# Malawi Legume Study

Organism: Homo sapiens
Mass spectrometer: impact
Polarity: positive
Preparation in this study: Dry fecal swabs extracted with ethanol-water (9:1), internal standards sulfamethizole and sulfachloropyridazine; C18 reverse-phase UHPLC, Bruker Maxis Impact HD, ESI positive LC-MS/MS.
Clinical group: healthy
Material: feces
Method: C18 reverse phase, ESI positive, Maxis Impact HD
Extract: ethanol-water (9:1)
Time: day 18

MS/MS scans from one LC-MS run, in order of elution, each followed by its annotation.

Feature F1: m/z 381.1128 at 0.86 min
119.974 6 C2H2NO3S+
122.094 40 C6H13NNa+
140.105 4
202.051 100
203.053 13
204.048 8
220.062 39 C6H15NNaO4S+
Annotation: Ion formula C12H26N2NaO6S2+; adduct and structure open. Estimated probability 0.96.

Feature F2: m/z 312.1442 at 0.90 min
85.028 5 C4H5O2+
120.081 13 C8H10N+
130.066 7 C9H8N+
131.047 5
145.071 13
174.093 7
248.127 27 C14H18NO3+ (loss of CH2O2 + H2O)
266.136 7
267.146 6
276.122 36 C15H18NO4+ (loss of 2 H2O)
277.124 8
294.134 100 C15H20NO5+ (loss of H2O)
295.135 20
312.143 6 C15H22NO6+ (precursor)
Annotation: Ion C15H22NO6+, likely [M+H]+ of C15H21NO6; structure open. Estimated probability 0.96.
Chance of each structure for C15H21NO6 [M+H]+: CC1OC(O)(CNC(Cc2ccccc2)C(=O)O)C(O)C1O (in silico) (0.14) | CC1OC(O)C(NC(Cc2ccccc2)C(=O)O)C(O)C1O (in silico) (0.03) | none of these (0.83)

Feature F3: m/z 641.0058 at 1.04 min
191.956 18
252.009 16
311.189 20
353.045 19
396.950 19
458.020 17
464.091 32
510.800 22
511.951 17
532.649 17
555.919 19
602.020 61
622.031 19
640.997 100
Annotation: Unassigned.

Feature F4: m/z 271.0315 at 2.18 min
92.048 10
108.043 12
116.025 4
156.011 100 C6H6NO2S+ from *S(=O)(=O)c1ccc(N)cc1
157.014 5
158.010 4 C6H8NS2+
271.032 50 C9H11N4O2S2+ (precursor)
Annotation: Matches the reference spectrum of sulfamethizole. Formula C9H10N4O2S2, ion [M+H]+, structure Cc1nnc(NS(=O)(=O)c2ccc(N)cc2)s1.

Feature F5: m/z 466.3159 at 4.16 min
89.060 17
169.097 10
177.110 9
199.145 11
209.133 11 C16H17+
213.161 11
227.144 18 C16H19O+
319.244 9 C24H31+
337.252 33 C24H33O+
412.285 100 C26H38NO3+ (loss of 3 H2O)
413.291 29
430.296 48 C26H40NO4+ (loss of 2 H2O)
431.300 14
466.316 12 C26H44NO6+ (precursor)
Annotation: Tentative: glycocholic acid (C26H43NO6, [M+H]+), CC(CCC(=O)NCC(=O)O)C1CCC2C3C(O)CC4CC(O)CCC4(C)C3CC(O)C12C, or a close isomer. Compound class: Lipids and lipid-like molecules / Steroids and steroid derivatives.

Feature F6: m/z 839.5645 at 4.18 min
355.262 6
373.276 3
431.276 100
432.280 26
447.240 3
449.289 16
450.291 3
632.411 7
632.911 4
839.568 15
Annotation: Ion formula C48H80NaO10+; adduct and structure open. Likely class: Steroids and steroid derivatives. Estimated probability 1.00.

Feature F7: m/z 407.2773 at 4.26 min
159.118 4 C12H15+
197.132 6 C15H17+
213.163 9 C16H21+
243.137 17
307.241 19 C23H31+
325.252 4 C23H33O+ (loss of CH6O4)
335.235 10 C24H31O+ (loss of H8O4)
353.246 100 C24H33O2+ (loss of 3 H2O)
354.250 22
371.258 40 C24H35O3+ (loss of 2 H2O)
372.259 11
389.267 53 C24H37O4+ (loss of H2O)
390.271 12
407.279 18 C24H39O5+ (precursor)
Annotation: Ion formula C24H39O5+; adduct and structure open. Likely class: Steroids and steroid derivatives. Estimated probability 1.00.

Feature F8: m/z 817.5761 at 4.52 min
213.162 4
245.151 4
337.250 4
355.261 100 C24H35O2+
356.264 26
357.267 4
373.271 57 C24H37O3+
374.274 16
391.282 4
799.566 6
800.568 3
817.577 19 C48H81O10+ (precursor)
Annotation: Best ion formula, uncertain: C48H81O10+. Estimated probability 0.72.
Chance of each structure for C24H40O5 [2M+H]+: cholic acid, CC(CCC(=O)O)C1CCC2C3C(O)CC4CC(O)CCC4(C)C3CC(O)C12C (0.30) | none of these (0.70)

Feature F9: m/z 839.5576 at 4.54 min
355.261 13
356.264 6
373.270 5 C22H38NaO3+
374.274 3
431.274 100
432.277 27
433.280 4
449.284 6
465.249 4
632.408 5
632.910 4
839.558 25 C48H80NaO10+ (precursor)
Annotation: Ion formula C48H80NaO10+; adduct and structure open. Likely class: Steroids and steroid derivatives. Estimated probability 1.00.

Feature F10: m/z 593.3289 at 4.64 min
89.058 7
102.067 9 C3H8N3O+
124.073 8
133.088 13
177.112 11
180.101 100 C10H14NO2+
181.103 8
303.170 97 C17H23N2O3+
304.171 14
343.163 30
344.169 16
466.233 9 C26H32N3O5+
468.253 18
593.328 17 C33H45N4O6+ (precursor)
Annotation: Ion C33H45N4O6+, likely [M+H]+ of C33H44N4O6; structure open. Likely class: Tetrapyrroles and derivatives. Estimated probability 0.95.
Chance of each structure for C33H44N4O6 [M+H]+: Urobilinogen, CCC1=C(C)C(Cc2[nH]c(Cc3[nH]c(CC4NC(=O)C(C)=C4CC)c(C)c3CCC(=O)O)c(CCC(=O)O)c2C)NC1=O (0.47) | CCC1=C(C)C(Cc2[nH]c(Cc3[nH]c(CC4NC(=O)C(CC)=C4C)c(C)c3CCC(=O)O)c(CCC(=O)O)c2C)NC1=O (0.14) | none of these (0.39)

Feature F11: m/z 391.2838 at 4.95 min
121.098 12
145.100 13 C11H13+
171.116 13 C13H15+
183.115 12
199.145 22
200.961 12
243.050 12
309.259 48 C23H33+ (loss of CH6O4)
310.259 21
355.265 67 C24H35O2+ (loss of 2 H2O)
359.006 16
360.012 20
373.276 100 C24H37O3+ (loss of H2O)
374.279 19
Annotation: Ion formula C24H39O4+; adduct and structure open. Likely class: Steroids and steroid derivatives. Estimated probability 1.00.

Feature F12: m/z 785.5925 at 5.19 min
339.269 3
357.279 100 C24H37O2+
358.283 27
359.286 3
375.289 15 C24H39O3+
376.292 5
Annotation: Ion formula C48H81O8+; adduct and structure open. Estimated probability 1.00.

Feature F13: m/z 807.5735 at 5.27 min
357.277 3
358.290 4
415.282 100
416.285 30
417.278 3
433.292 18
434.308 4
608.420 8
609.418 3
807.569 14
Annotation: Ion formula C48H80NaO8+; adduct and structure open. Likely class: Steroids and steroid derivatives. Estimated probability 1.00.

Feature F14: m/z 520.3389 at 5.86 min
104.107 36 C5H14NO+
125.001 13 C2H6O4P+
143.080 7
184.049 5
184.073 94 C5H15NO4P+
268.972 7
279.101 5
311.199 6 C14H32O5P+
378.859 5
393.176 5
426.915 6
431.177 6
468.992 6
520.340 100 C26H51NO7P+ (precursor)
Annotation: Level 3: LPC 18:2 | C26H50NO7P | [M+H]+.

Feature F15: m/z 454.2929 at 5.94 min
155.008 3
198.057 4
216.066 4
282.277 8 C18H36NO+
313.274 100 C19H37O3+
314.277 23
393.240 8 C19H38O6P+ (loss of C2H7NO)
436.283 19 C21H43NO6P+ (loss of H2O)
437.283 3
454.291 53 C21H45NO7P+ (precursor)
Annotation: lysophosphatidylethanolamine; LPE 16:0; C21H44NO7P; [M+H]+.

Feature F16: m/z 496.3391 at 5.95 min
124.999 7 C2H6O4P+
126.997 4
184.044 8
184.073 100 C5H15NO4P+
185.077 9
313.276 9
325.142 4
335.947 3
393.236 4
437.211 5
445.985 3
478.337 4
493.355 4
496.339 42 C24H51NO7P+ (precursor)
Annotation: Ion formula C24H51NO7P+; adduct and structure open. Likely class: Glycerophospholipids. Estimated probability 0.99.

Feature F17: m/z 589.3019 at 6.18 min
180.102 33 C10H14NO2+
225.098 8 C9H13N4O3+
239.116 6
240.130 6
242.278 8
299.139 100 C17H19N2O3+
300.144 21
301.154 39 C17H21N2O3+
302.151 8 C16H20N3O3+
303.172 25
304.176 19 C14H26NO6+
464.221 10
466.227 6
589.299 10 C33H41N4O6+ (precursor)
Annotation: Ion C33H41N4O6+, likely [M+H]+ of C33H40N4O6; structure open. Likely class: Tetrapyrroles and derivatives. Estimated probability 0.91.

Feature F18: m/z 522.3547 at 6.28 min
104.106 18 C5H14NO+
105.114 5
125.001 5 C2H6O4P+
147.095 5
155.010 6 C3H8O5P+
184.072 46 C5H15NO4P+
260.051 4
326.288 5
339.300 4
341.304 7 C21H41O3+
421.268 9
519.329 11
520.321 6
522.355 100 C26H53NO7P+ (precursor)
Annotation: [M+H]+ of LPC 18:1, C26H52NO7P (rule-based lipid annotation).

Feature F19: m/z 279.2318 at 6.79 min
81.071 18 C6H9+
83.083 8
95.086 43 C7H11+
109.102 30 C8H13+
110.108 6
121.097 5
123.116 40 C9H15+
135.120 7
137.133 9 C10H17+
179.142 9 C12H19O+
187.148 6
205.158 7 C14H21O+ (loss of C4H10O)
261.221 12 C18H29O+ (loss of H2O)
279.233 100 C18H31O2+ (precursor)
Annotation: Ion formula C18H31O2+; adduct and structure open. Estimated probability 1.00.

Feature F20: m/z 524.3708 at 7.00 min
80.944 3
104.107 27 C5H14NO+
105.089 4
106.049 7 C3H8NO3+
125.003 3
184.047 3
184.073 61 C5H15NO4P+
263.095 3
281.903 3
309.146 3 C13H26O6P+
339.293 5
421.265 3
508.289 3
524.371 100 C26H55NO7P+ (precursor)
Annotation: Fragments are those of a lysophosphatidylcholine. Mass fits LPC 18:0, C26H54NO7P, as [M+H]+. The spectrum gives chain length, not branching or attachment site.

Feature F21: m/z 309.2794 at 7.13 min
81.070 14 C6H9+
83.086 50 C6H11+
97.099 17
109.103 15
111.118 19 C8H15+
119.089 13
123.113 17
149.133 17 C11H17+
161.134 19
197.153 14 C12H21O2+
245.226 70 C18H29+ (loss of C2H8O2)
246.231 17
263.238 100 C18H31O+ (loss of C2H6O)
309.281 45 C20H37O2+ (precursor)
Annotation: [M+H]+ of FA 18:2 ethyl ester, C20H36O2. Estimated probability 0.95.

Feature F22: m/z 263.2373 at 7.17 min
81.069 15 C6H9+
107.086 13 C8H11+
109.101 13 C8H13+
110.095 7
111.116 7 C8H15+
121.101 14 C9H13+
135.119 10
149.134 7
161.137 7
175.123 9
179.141 8
197.170 7
245.227 43 C18H29+ (loss of H2O)
263.238 100 C18H31O+ (precursor)
Annotation: Ion formula C18H31O+; adduct and structure open. Possibly formed in the source. Estimated probability 1.00.

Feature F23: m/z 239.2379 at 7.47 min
81.069 62 C6H9+
83.044 9
83.087 17
85.101 100 C6H13+
95.086 84 C7H11+
96.088 16
97.101 18 C7H13+
99.116 9 C7H15+
109.101 42 C8H13+
123.117 20 C9H15+
137.132 13 C10H17+
197.886 6
221.227 9 C16H29+ (loss of H2O)
239.239 7 C16H31O+ (precursor)
Annotation: Ion formula C16H31O+; adduct and structure open. Likely class: Fatty Acyls. Estimated probability 1.00.

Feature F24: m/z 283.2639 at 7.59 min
83.085 52 C6H11+
85.100 42 C6H13+
95.085 28 C7H11+
125.097 41 C8H13O+
135.117 31 C10H15+
149.134 26
153.126 25
181.158 42 C12H21O+
185.159 24
195.177 36
199.168 28 C12H23O2+ (loss of C6H12)
209.193 30
247.242 86 C18H31+ (loss of 2 H2O)
265.254 100 C18H33O+ (loss of H2O)
Annotation: Ion formula C18H35O2+; adduct and structure open. Estimated probability 1.00.

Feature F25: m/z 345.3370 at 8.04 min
75.044 66 C3H7O2+
85.100 31 C6H13+
93.054 100 C3H9O3+
98.070 5
99.085 5
99.116 14
111.117 6 C8H15+
113.130 9
123.080 5
175.098 6
183.210 9 C13H27+
197.234 6
258.088 4
327.310 6
Annotation: [M+H]+ of MG O-18:0, C21H44O3. Estimated probability 0.94.

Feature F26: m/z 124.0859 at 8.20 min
79.053 2
83.060 3 C4H7N2+ (loss of C2H3N)
107.060 2 C6H7N2+ (loss of NH3)
115.965 1
116.973 1
124.086 100 C6H10N3+ (precursor)
Annotation: Ion formula C6H10N3+; adduct and structure open. Estimated probability 0.91.

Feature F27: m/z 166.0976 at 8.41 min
84.043 7
109.075 6 C6H9N2+ (loss of C2H3NO)
110.070 5 C5H8N3+ (loss of C3H4O)
112.086 6 C5H10N3+ (loss of C3H2O)
123.088 4
124.051 5 C5H6N3O+ (loss of C3H6)
124.087 83 C6H10N3+ (loss of C2H2O)
125.064 5
125.083 5
125.987 4
148.088 11 C8H10N3+ (loss of H2O)
150.067 7 C7H8N3O+ (loss of CH4)
166.098 100 C8H12N3O+ (precursor)
Annotation: Formula only (level 4): C8H11N3O, [M+H]+.

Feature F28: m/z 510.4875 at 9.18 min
224.238 8 C15H30N+
236.237 58 C16H30N+
237.240 12
252.270 12 C17H34N+
256.259 9
264.268 100 C18H34N+
265.271 27
282.280 28 C18H36NO+
474.486 11
475.461 7
492.476 90 C32H62NO2+ (loss of H2O)
493.394 6
493.480 23
494.490 15
Annotation: Fragments are those of a ceramide. Mass fits Cer 32:1;O2, C32H63NO3, as [M+H]+.

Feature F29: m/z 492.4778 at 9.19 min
90.974 13
91.981 10
158.967 28
184.889 26
236.237 81 C16H30N+
255.246 8
264.268 100 C18H34N+
265.273 16
282.274 22
474.464 23 C32H60NO+ (loss of H2O)
489.312 8
489.372 12
490.246 10
492.478 66 C32H62NO2+ (precursor)
Annotation: Ion formula C32H62NO2+; adduct and structure open. Likely class: Sphingolipids. Estimated probability 0.93.

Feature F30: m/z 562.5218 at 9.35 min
158.965 10
252.271 9 C17H34N+
263.233 16
264.268 70 C18H34N+
265.269 31
282.280 33 C18H36NO+
283.264 21 C18H35O2+
311.296 22 C20H39O2+
333.278 19 C22H37O2+
526.499 11 C36H64NO+ (loss of 2 H2O)
544.509 100 C36H66NO2+ (loss of H2O)
545.515 29
559.373 13
559.520 15
Annotation: ceramide; Cer 18:1;O2/18:2; C36H67NO3; [M+H]+.

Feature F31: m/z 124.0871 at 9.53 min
83.060 2 C4H7N2+ (loss of C2H3N)
84.044 1
124.087 100 C6H10N3+ (precursor)
Annotation: Ion formula C6H10N3+; adduct and structure open. Likely class: Diazines. Estimated probability 1.00.

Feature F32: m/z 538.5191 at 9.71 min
185.892 3
252.270 18 C17H34N+
264.267 100 C18H34N+
265.227 5
265.274 22
282.278 26 C18H36NO+
371.433 5
414.180 3
502.485 5
502.511 7
503.504 7
520.423 4
520.512 83 C34H66NO2+ (loss of H2O)
521.518 17
Annotation: [M+H]+ of Cer 18:1;O2/16:0, C34H67NO3 (rule-based lipid annotation). Double-bond positions are not determined.

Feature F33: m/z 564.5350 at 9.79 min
90.978 25
158.964 21
226.949 22
263.235 26
264.268 100 C18H34N+
282.280 32 C18H36NO+
546.529 37
547.528 24
561.321 37
561.364 16
561.504 42
562.334 16
562.461 13
562.518 27
Annotation: Cer 18:1;O2/18:1, C36H69NO3, [M+H]+; ceramide by its class-specific fragments.
